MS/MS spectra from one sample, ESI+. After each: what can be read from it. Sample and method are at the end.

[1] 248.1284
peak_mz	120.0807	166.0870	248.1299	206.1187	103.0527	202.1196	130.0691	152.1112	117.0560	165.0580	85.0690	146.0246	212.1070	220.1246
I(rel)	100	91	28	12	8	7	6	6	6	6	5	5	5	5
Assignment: Likely formula C14H17NO3 ([M+H]+, ion C14H18NO3+). Likely class: Carboxylic acids and derivatives. Eluted at 187 s.
Peaks:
- 120.0807 C8H10N+
- 166.0870 C9H12NO2+ loss of C5H6O
- 206.1187 C12H16NO2+ loss of C2H2O
- 212.1070 C14H14NO+ loss of 2 H2O
- 248.1299 C14H18NO3+ precursor

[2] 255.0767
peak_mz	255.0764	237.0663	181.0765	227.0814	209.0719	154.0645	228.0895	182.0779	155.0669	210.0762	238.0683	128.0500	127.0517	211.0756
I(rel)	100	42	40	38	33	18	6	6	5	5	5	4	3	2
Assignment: Likely formula C14H10N2O3 ([M+H]+, ion C14H11N2O3+). Eluted at 197 s.
Ranked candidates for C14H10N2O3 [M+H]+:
- 9H-Pyrido(3,4-b)indole-3-carboxylic acid, 1-acetyl-, CC(=O)c1nc(C(=O)O)cc2c1[nH]c1ccccc12, p=0.15
- O=C(O)c1cc2c([nH]c3ccccc32)c(C=CO)n1 (in silico), p=0.10
- none of these, p=0.75
Peaks:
- 128.0500 C9H6N+
- 154.0645 C11H8N+
- 181.0765 C12H9N2+ loss of C2H2O3
- 209.0719 C13H9N2O+ loss of CH2O2
- 227.0814 C13H11N2O2+ loss of CO
- 237.0663 C14H9N2O2+ loss of H2O
- 255.0764 C14H11N2O3+ precursor

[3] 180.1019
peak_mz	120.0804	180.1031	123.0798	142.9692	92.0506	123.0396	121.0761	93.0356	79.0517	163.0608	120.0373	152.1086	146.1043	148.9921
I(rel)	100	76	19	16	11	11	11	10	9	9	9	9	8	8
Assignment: Likely formula C10H13NO2 ([M+H]+, ion C10H14NO2+). Eluted at 199 s.
Peaks:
- 120.0804 C8H10N+ loss of C2H4O2
- 123.0798 C8H11O+ loss of C2H3NO
- 180.1031 C10H14NO2+ precursor

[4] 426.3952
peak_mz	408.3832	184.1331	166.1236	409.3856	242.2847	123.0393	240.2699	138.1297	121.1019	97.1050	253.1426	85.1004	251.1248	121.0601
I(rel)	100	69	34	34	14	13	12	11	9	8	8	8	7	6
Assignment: Likely formula C26H51NO3 ([M+H]+, ion C26H52NO3+). Likely class: Fatty Acyls. Eluted at 440 s.
Ranked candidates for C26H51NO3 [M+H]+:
- CCCCCCCCCCCCCCCCNC(=O)CCCCCCCCC(=O)O (in silico), p=0.18
- none of these, p=0.82
Peaks:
- 85.1004 C6H13+
- 121.1019 C9H13+
- 166.1236 C10H16NO+
- 184.1331 C10H18NO2+
- 240.2699 C16H34N+
- 242.2847 C16H36N+
- 408.3832 C26H50NO2+ loss of H2O

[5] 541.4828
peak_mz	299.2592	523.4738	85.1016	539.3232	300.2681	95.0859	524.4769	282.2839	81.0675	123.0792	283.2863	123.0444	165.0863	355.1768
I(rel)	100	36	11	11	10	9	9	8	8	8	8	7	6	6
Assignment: The ion is C33H65O5+. Likely class: Glycerolipids. Eluted at 518 s.
Peaks:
- 85.1016 C6H13+
- 95.0859 C7H11+
- 123.0444 C7H7O2+
- 299.2592 C18H35O3+
- 523.4738 C33H63O4+ loss of H2O

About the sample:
Sample origin: Eggerthella lenta
Acquired on: maXis
Preparation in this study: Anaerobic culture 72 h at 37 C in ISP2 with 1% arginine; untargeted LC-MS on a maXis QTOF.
Method: maXis
Setting: anaerobic, 37 C
Medium: ISP2 with 1% arginine
Strain: 22C
Time: 72 h
Study: UCSF E lenta cultures of 30 isolates
